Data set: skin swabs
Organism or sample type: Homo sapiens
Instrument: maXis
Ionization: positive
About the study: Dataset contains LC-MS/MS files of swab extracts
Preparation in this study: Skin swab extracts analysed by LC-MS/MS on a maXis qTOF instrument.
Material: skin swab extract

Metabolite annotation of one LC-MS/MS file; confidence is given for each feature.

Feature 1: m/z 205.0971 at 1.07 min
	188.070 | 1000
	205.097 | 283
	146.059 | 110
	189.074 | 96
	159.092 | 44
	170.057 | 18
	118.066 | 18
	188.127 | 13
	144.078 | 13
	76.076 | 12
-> [M+H]+, C11H12N2O2, c1ccc2[nH]cc(CC(N)C(=O)O)c2c1, Tryptophan [level 2] The isomer O=C(O)CNCc1c[nH]c2ccccc12 fits about as well. Belongs to Organoheterocyclic compounds / Indoles and derivatives.
Annotated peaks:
- 205.097 C11H13N2O2+ (precursor)
- 188.070 C11H10NO2+ (loss of NH3)
- 159.092 C10H11N2+ (loss of CH2O2)
- 146.059 C9H8NO+ (loss of C2H5NO)
- 118.066 C8H8N+ (loss of C3H5NO2)

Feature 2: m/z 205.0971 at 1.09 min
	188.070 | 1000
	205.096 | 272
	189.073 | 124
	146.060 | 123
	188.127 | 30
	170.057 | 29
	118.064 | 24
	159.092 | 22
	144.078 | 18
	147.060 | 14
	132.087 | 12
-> Composition C11H13N2O2+; not identified further. Class: Indoles and derivatives. Estimated probability 1.00.
Annotated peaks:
- 205.096 C11H13N2O2+ (precursor)
- 188.070 C11H10NO2+ (loss of NH3)
- 146.060 C9H8NO+ (loss of C2H5NO)

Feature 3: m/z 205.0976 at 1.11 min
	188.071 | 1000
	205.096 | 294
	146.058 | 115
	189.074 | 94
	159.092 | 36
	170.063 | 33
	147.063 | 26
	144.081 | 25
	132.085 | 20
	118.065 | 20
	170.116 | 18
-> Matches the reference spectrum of Tryptophan. Formula C11H12N2O2, ion [M+H]+, structure NC(Cc1c[nH]c2ccccc12)C(=O)O. Alternative with the same formula: O=C(O)CNCc1c[nH]c2ccccc12. Class: Indoles and derivatives.
Annotated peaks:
- 205.096 C11H13N2O2+ (precursor)
- 188.071 C11H10NO2+ (loss of NH3)
- 159.092 C10H11N2+ (loss of CH2O2)
- 146.058 C9H8NO+ (loss of C2H5NO)
- 144.081 C10H10N+ (loss of CH3NO2)
- 118.065 C8H8N+ (loss of C3H5NO2)

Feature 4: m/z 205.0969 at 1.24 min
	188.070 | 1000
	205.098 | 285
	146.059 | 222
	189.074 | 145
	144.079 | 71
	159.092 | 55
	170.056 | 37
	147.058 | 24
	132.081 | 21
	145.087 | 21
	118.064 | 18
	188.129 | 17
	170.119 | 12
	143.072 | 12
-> Composition C11H13N2O2+; not identified further. Class: Indoles and derivatives. Estimated probability 1.00.
Annotated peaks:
- 205.098 C11H13N2O2+ (precursor)
- 188.070 C11H10NO2+ (loss of NH3)
- 159.092 C10H11N2+ (loss of CH2O2)
- 146.059 C9H8NO+ (loss of C2H5NO)
- 144.079 C10H10N+ (loss of CH3NO2)

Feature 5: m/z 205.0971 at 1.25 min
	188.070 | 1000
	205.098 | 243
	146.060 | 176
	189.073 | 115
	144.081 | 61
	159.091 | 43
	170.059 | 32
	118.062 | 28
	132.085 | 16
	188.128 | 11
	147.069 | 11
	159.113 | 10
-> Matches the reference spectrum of Tryptophan. Formula C11H12N2O2, ion [M+H]+, structure NC(Cc1c[nH]c2ccccc12)C(=O)O. The isomer O=C(O)CNCc1c[nH]c2ccccc12 fits about as well. (Indoles and derivatives).
Annotated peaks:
- 205.098 C11H13N2O2+ (precursor)
- 188.070 C11H10NO2+ (loss of NH3)
- 170.059 C11H8NO+ (loss of H2O + NH3)
- 159.091 C10H11N2+ (loss of CH2O2)
- 146.060 C9H8NO+ (loss of C2H5NO)
- 144.081 C10H10N+ (loss of CH3NO2)

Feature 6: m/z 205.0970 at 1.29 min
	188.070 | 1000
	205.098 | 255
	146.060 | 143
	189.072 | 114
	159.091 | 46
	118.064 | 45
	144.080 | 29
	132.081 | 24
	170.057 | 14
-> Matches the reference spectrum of Tryptophan. Formula C11H12N2O2, ion [M+H]+, structure NC(Cc1c[nH]c2ccccc12)C(=O)O. The spectrum does not separate it from O=C(O)CNCc1c[nH]c2ccccc12. Compound class: Organoheterocyclic compounds > Indoles and derivatives.
Annotated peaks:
- 205.098 C11H13N2O2+ (precursor)
- 188.070 C11H10NO2+ (loss of NH3)
- 159.091 C10H11N2+ (loss of CH2O2)
- 146.060 C9H8NO+ (loss of C2H5NO)
- 144.080 C10H10N+ (loss of CH3NO2)
- 132.081 C9H10N+ (loss of C2H3NO2)
- 118.064 C8H8N+ (loss of C3H5NO2)

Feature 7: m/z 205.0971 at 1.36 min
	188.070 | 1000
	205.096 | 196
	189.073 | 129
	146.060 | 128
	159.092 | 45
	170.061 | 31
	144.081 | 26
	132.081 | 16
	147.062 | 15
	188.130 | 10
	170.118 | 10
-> Composition C11H13N2O2+; not identified further. Class: Indoles and derivatives. Estimated probability 1.00.
Annotated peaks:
- 205.096 C11H13N2O2+ (precursor)
- 188.070 C11H10NO2+ (loss of NH3)
- 159.092 C10H11N2+ (loss of CH2O2)
- 146.060 C9H8NO+ (loss of C2H5NO)

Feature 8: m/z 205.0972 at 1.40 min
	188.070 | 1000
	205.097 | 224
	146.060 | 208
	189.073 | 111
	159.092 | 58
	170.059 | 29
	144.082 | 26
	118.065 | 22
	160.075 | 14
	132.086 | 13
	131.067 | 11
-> Tryptophan, C11H12N2O2, [M+H]+, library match (level 2). SMILES NC(Cc1c[nH]c2ccccc12)C(=O)O Alternative with the same formula: O=C(O)CNCc1c[nH]c2ccccc12. Class: Indoles and derivatives.
Annotated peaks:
- 205.097 C11H13N2O2+ (precursor)
- 188.070 C11H10NO2+ (loss of NH3)
- 170.059 C11H8NO+ (loss of H2O + NH3)
- 159.092 C10H11N2+ (loss of CH2O2)
- 146.060 C9H8NO+ (loss of C2H5NO)
- 144.082 C10H10N+ (loss of CH3NO2)
- 118.065 C8H8N+ (loss of C3H5NO2)

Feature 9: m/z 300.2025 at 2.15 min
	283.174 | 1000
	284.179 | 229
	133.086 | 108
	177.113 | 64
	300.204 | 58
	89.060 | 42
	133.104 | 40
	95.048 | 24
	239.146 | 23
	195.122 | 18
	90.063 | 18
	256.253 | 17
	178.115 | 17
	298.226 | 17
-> Hexaethylene glycol, OCCOCCOCCOCCOCCOCCO; C12H26O7, [M+NH4]+. No standard was run. Class: Organooxygen compounds. Estimated probability 0.94.
Annotated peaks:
- 300.204 C12H30NO7+ (precursor)
- 283.174 C12H27O7+ (loss of NH3)
- 133.086 C6H13O3+ (piece *CCOCCOCCO)
- 89.060 C4H9O2+ (piece *CCOCCO)
Possible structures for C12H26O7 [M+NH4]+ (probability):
- Hexaethylene glycol, OCCOCCOCCOCCOCCOCCO: 0.94
- none of these: 0.06

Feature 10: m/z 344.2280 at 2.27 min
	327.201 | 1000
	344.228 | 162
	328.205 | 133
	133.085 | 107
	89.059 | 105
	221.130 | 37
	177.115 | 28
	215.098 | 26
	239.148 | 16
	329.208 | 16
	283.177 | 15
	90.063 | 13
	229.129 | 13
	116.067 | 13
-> heptaethylene glycol, OCCOCCOCCOCCOCCOCCOCCO; C14H30O8, [M+NH4]+. No standard was run. Class: Organooxygen compounds. Estimated probability 0.96.
Annotated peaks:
- 344.228 C14H34NO8+ (precursor)
- 327.201 C14H31O8+ (loss of NH3)
- 133.085 C6H13O3+ (piece *CCOCCOCCO)
- 89.059 C4H9O2+ (piece *CCOCCO)
Possible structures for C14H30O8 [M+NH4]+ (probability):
- heptaethylene glycol, OCCOCCOCCOCCOCCOCCOCCO: 0.96
- none of these: 0.04

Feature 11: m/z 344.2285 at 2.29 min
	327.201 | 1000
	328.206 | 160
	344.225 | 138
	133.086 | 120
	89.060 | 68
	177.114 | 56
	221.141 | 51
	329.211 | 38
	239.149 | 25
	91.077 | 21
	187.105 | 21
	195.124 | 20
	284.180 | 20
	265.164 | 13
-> heptaethylene glycol, OCCOCCOCCOCCOCCOCCOCCO; C14H30O8, [M+NH4]+. No standard was run. Class: Organooxygen compounds. Estimated probability 0.96.
Annotated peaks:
- 344.225 C14H34NO8+ (precursor)
- 327.201 C14H31O8+ (loss of NH3)
- 133.086 C6H13O3+ (piece *CCOCCOCCO)
- 89.060 C4H9O2+ (piece *CCOCCO)
Possible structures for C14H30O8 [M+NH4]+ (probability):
- heptaethylene glycol, OCCOCCOCCOCCOCCOCCOCCO: 0.96
- none of these: 0.04

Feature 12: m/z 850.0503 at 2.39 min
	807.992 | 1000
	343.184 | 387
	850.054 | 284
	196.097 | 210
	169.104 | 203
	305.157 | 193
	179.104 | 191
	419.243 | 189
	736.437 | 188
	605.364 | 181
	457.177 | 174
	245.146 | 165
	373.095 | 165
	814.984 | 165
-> Unknown.

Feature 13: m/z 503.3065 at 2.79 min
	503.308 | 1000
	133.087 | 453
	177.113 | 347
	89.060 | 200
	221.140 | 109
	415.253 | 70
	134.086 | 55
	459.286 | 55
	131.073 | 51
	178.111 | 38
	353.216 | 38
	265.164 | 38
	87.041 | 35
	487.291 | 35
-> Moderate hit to undecaethylene glycol, OCCOCCOCCOCCOCCOCCOCCOCCOCCOCCOCCO; C22H46O12 as [M+H]+. The formula is firmer than the structure. Belongs to Organic oxygen compounds / Organooxygen compounds.
Annotated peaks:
- 503.308 C22H47O12+ (precursor)
- 265.164 C12H25O6+
- 221.140 C10H21O5+
- 177.113 C8H17O4+
- 133.087 C6H13O3+
- 89.060 C4H9O2+

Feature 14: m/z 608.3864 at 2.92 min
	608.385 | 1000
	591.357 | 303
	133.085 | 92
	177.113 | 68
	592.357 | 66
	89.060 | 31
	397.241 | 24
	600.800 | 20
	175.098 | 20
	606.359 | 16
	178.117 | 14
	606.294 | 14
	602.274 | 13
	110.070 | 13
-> Composition C26H58NO14+; not identified further. Class: Organooxygen compounds. Estimated probability 0.97.
Annotated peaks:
- 608.385 C26H58NO14+ (precursor)
- 592.357 C25H54NO14+ (loss of CH4)
- 591.357 C26H55O14+ (loss of NH3)
- 177.113 C8H17O4+
- 133.085 C6H13O3+
- 89.060 C4H9O2+

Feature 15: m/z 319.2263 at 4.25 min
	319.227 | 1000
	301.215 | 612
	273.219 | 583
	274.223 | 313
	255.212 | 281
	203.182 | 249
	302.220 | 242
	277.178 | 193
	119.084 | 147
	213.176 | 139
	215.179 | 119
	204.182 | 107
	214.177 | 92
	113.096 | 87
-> Composition C20H31O3+; not identified further. Estimated probability 0.99.
Annotated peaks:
- 319.227 C20H31O3+ (precursor)
- 301.215 C20H29O2+ (loss of H2O)
- 277.178 C17H25O3+ (loss of C3H6)
- 273.219 C19H29O+ (loss of CH2O2)
- 255.212 C19H27+ (loss of CH2O2 + H2O)
- 215.179 C16H23+
- 119.084 C9H11+
- 113.096 C7H13O+

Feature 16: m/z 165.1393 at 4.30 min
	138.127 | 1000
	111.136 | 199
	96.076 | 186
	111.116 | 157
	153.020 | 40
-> Ion C10H17N2+, likely [M+H]+ of C10H16N2; structure open. Estimated probability 0.91.
Annotated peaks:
- 138.127 C9H16N+ (loss of HCN)
- 111.116 C8H15+ (loss of C2H2N2)
Possible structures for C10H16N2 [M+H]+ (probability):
- 2,5-diisocyano-2,4-dimethylhexane, [C-]#[N+]C(C)C(C)CC(C)(C)[N+]#[C-]: 0.14
- 2,5-diisocyano-2,5-dimethylhexane, [C-]#[N+]C(C)(C)CCC(C)(C)[N+]#[C-]: 0.04
- 1-isocyano-4-(isocyanomethyl)heptane, [C-]#[N+]CCCC(CCC)C[N+]#[C-]: 0.03
- none of these: 0.79

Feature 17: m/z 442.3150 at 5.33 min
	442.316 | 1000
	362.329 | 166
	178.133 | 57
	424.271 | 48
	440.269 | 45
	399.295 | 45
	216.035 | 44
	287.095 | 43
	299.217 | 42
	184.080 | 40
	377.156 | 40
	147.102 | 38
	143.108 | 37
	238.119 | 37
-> Ion C22H45NNaO6+, likely [M+Na]+ of C22H45NO6; structure open. This ion alone may not settle the call. Estimated probability 0.90.
Annotated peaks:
- 442.316 C22H45NNaO6+ (precursor)
- 362.329 C20H44NO4+ (loss of C2HNaO2)
- 299.217 C15H32NaO4+
- 184.080 C5H14NO6+
- 147.102 C7H15O3+
- 143.108 C8H15O2+

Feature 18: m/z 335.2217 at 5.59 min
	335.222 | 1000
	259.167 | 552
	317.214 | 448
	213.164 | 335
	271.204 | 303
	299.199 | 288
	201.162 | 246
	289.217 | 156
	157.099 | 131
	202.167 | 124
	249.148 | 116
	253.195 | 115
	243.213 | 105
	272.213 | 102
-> Composition C20H31O4+; not identified further. Estimated probability 0.99.
Annotated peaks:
- 335.222 C20H31O4+ (precursor)
- 317.214 C20H29O3+ (loss of H2O)
- 299.199 C20H27O2+ (loss of 2 H2O)
- 289.217 C19H29O2+ (loss of CH2O2)
- 271.204 C19H27O+ (loss of CH2O2 + H2O)
- 259.167 C17H23O2+ (loss of C3H8O2)
- 253.195 C19H25+ (loss of CH6O4)
- 249.148 C15H21O3+ (loss of C5H10O)
- 243.213 C18H27+ (loss of C2H4O4)
- 213.164 C16H21+
- 201.162 C15H21+

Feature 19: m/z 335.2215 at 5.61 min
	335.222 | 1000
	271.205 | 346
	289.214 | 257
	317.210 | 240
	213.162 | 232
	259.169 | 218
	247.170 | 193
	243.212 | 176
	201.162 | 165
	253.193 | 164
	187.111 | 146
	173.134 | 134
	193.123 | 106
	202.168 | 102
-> Composition C20H31O4+; not identified further. Estimated probability 0.99.
Annotated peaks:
- 317.210 C20H29O3+ (loss of H2O)
- 289.214 C19H29O2+ (loss of CH2O2)
- 271.205 C19H27O+ (loss of CH2O2 + H2O)
- 259.169 C17H23O2+ (loss of C3H8O2)
- 253.193 C19H25+ (loss of CH6O4)
- 247.170 C16H23O2+ (loss of C4H8O2)
- 243.212 C18H27+ (loss of C2H4O4)
- 213.162 C16H21+
- 201.162 C15H21+
- 193.123 C12H17O2+
- 187.111 C13H15O+
- 173.134 C13H17+

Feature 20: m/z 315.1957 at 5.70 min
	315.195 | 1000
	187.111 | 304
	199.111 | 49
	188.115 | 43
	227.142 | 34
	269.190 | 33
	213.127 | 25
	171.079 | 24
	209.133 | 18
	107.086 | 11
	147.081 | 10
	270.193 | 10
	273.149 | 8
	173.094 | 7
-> Level 2: 1,4a-dimethyl-9-oxo-7-propan-2-yl-3,4,10,10a-tetrahydro-2H-phenanthrene-1-carboxylic acid | C20H26O3 | [M+H]+ | CC(C)c1ccc2c(c1)C(=O)CC1C(C)(C(=O)O)CCCC21C. Class: Lipids and lipid-like molecules / Prenol lipids.
Annotated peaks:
- 315.195 C20H27O3+ (precursor)
- 273.149 C17H21O3+ (loss of C3H6)
- 269.190 C19H25O+ (loss of CH2O2)
- 227.142 C16H19O+ (loss of C4H8O2)
- 213.127 C15H17O+
- 209.133 C16H17+
- 199.111 C14H15O+
- 187.111 C13H15O+
- 173.094 C12H13O+
- 171.079 C12H11O+
- 147.081 C10H11O+
- 107.086 C8H11+

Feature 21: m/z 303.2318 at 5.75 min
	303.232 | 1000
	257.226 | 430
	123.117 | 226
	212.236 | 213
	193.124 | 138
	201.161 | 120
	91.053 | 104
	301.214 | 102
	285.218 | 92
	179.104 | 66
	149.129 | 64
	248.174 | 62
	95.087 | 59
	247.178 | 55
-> Composition C20H31O2+; not identified further. Class: Prenol lipids. Estimated probability 1.00.
Annotated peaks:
- 303.232 C20H31O2+ (precursor)
- 285.218 C20H29O+ (loss of H2O)
- 257.226 C19H29+ (loss of CH2O2)
- 201.161 C15H21+
- 193.124 C12H17O2+
- 123.117 C9H15+
- 95.087 C7H11+
- 91.053 C7H7+

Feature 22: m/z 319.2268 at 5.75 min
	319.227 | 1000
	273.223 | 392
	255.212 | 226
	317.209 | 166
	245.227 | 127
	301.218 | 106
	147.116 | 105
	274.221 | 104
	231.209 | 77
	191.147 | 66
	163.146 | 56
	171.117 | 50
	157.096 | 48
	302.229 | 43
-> Composition C20H31O3+; not identified further. Estimated probability 1.00.
Annotated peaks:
- 319.227 C20H31O3+ (precursor)
- 301.218 C20H29O2+ (loss of H2O)
- 273.223 C19H29O+ (loss of CH2O2)
- 255.212 C19H27+ (loss of CH2O2 + H2O)
- 245.227 C18H29+ (loss of C2H2O3)
- 231.209 C17H27+ (loss of C3H4O3)
- 171.117 C13H15+
- 147.116 C11H15+

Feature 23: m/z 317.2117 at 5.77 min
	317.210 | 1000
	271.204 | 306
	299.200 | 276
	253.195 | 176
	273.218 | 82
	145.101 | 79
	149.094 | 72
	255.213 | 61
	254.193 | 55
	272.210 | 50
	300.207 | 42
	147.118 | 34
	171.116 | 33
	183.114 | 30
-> Composition C20H29O3+; not identified further. Estimated probability 1.00.
Annotated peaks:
- 317.210 C20H29O3+ (precursor)
- 299.200 C20H27O2+ (loss of H2O)
- 273.218 C19H29O+ (loss of CO2)
- 271.204 C19H27O+ (loss of CH2O2)
- 255.213 C19H27+ (loss of CH2O3)
- 253.195 C19H25+ (loss of CH2O2 + H2O)
- 171.116 C13H15+
- 149.094 C10H13O+
- 147.118 C11H15+
- 145.101 C11H13+

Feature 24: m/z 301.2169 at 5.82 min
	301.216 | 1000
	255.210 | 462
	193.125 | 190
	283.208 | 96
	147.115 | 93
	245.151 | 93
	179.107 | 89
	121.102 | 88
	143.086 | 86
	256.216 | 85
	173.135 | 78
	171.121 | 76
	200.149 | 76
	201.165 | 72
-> Composition C20H29O2+; not identified further. Estimated probability 0.99.
Annotated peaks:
- 301.216 C20H29O2+ (precursor)
- 283.208 C20H27O+ (loss of H2O)
- 255.210 C19H27+ (loss of CH2O2)
- 245.151 C16H21O2+ (loss of C4H8)
- 201.165 C15H21+
- 179.107 C11H15O2+
- 143.086 C11H11+
- 121.102 C9H13+

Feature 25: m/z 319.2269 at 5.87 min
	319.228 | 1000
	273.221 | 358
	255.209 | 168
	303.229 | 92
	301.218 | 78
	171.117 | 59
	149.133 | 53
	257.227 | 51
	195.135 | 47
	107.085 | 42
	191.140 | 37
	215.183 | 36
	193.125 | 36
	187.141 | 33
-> Composition C20H31O3+; not identified further. Estimated probability 1.00.
Annotated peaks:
- 319.228 C20H31O3+ (precursor)
- 301.218 C20H29O2+ (loss of H2O)
- 273.221 C19H29O+ (loss of CH2O2)
- 257.227 C19H29+ (loss of CH2O3)
- 255.209 C19H27+ (loss of CH2O2 + H2O)
- 171.117 C13H15+
- 149.133 C11H17+
- 107.085 C8H11+

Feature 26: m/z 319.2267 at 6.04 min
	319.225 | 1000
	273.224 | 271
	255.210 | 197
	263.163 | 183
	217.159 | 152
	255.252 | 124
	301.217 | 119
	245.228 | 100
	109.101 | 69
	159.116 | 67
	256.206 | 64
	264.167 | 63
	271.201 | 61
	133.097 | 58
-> Composition C20H31O3+; not identified further. Class: Prenol lipids. Estimated probability 1.00.
Annotated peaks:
- 319.225 C20H31O3+ (precursor)
- 301.217 C20H29O2+ (loss of H2O)
- 273.224 C19H29O+ (loss of CH2O2)
- 263.163 C16H23O3+ (loss of C4H8)
- 255.210 C19H27+ (loss of CH2O2 + H2O)
- 245.228 C18H29+ (loss of C2H2O3)
- 217.159 C15H21O+
- 159.116 C12H15+
- 109.101 C8H13+
Possible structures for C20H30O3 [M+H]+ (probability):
- Isosteviol, CC12CCC3C(CCC4C(C)(C(=O)O)CCCC34C)(CC1=O)C2: 0.19
- none of these: 0.81

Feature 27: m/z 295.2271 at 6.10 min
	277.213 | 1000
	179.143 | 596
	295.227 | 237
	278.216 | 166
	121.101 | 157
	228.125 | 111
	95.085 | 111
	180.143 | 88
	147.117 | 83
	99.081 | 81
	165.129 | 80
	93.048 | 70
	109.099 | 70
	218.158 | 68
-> Ion C18H31O3+, likely [M+H]+ of C18H30O3; structure open. Class: Fatty Acyls. Estimated probability 0.91.
Annotated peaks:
- 295.227 C18H31O3+ (precursor)
- 277.213 C18H29O2+ (loss of H2O)
- 179.143 C12H19O+
- 165.129 C11H17O+
- 147.117 C11H15+
- 121.101 C9H13+
- 99.081 C6H11O+
- 95.085 C7H11+

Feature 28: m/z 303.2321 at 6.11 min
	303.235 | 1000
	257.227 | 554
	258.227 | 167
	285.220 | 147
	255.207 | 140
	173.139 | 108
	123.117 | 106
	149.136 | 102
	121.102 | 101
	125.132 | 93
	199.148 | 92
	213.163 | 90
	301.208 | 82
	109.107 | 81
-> Composition C20H31O2+; not identified further. Class: Prenol lipids. Estimated probability 1.00.
Annotated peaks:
- 303.235 C20H31O2+ (precursor)
- 285.220 C20H29O+ (loss of H2O)
- 257.227 C19H29+ (loss of CH2O2)
- 213.163 C16H21+ (loss of C4H10O2)
- 199.148 C15H19+
- 125.132 C9H17+
- 123.117 C9H15+
- 121.102 C9H13+

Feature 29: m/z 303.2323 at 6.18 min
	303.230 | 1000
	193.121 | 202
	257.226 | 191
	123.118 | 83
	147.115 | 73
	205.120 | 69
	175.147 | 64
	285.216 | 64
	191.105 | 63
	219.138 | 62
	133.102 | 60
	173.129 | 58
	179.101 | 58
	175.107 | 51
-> Composition C20H31O2+; not identified further. Class: Prenol lipids. Estimated probability 1.00.
Annotated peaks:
- 303.230 C20H31O2+ (precursor)
- 257.226 C19H29+ (loss of CH2O2)
- 219.138 C14H19O2+ (loss of C6H12)
- 205.120 C13H17O2+ (loss of C7H14)
- 193.121 C12H17O2+
- 191.105 C12H15O2+
- 175.147 C13H19+
- 147.115 C11H15+
- 133.102 C10H13+
- 123.118 C9H15+

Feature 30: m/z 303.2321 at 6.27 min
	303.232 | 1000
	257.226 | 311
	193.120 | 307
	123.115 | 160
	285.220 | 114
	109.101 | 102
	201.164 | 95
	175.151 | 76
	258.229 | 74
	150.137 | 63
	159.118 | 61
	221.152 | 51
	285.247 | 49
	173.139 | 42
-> Composition C20H31O2+; not identified further. Class: Prenol lipids. Estimated probability 1.00.
Annotated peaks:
- 303.232 C20H31O2+ (precursor)
- 285.220 C20H29O+ (loss of H2O)
- 257.226 C19H29+ (loss of CH2O2)
- 221.152 C14H21O2+ (loss of C6H10)
- 201.164 C15H21+
- 159.118 C12H15+
- 123.115 C9H15+
- 109.101 C8H13+
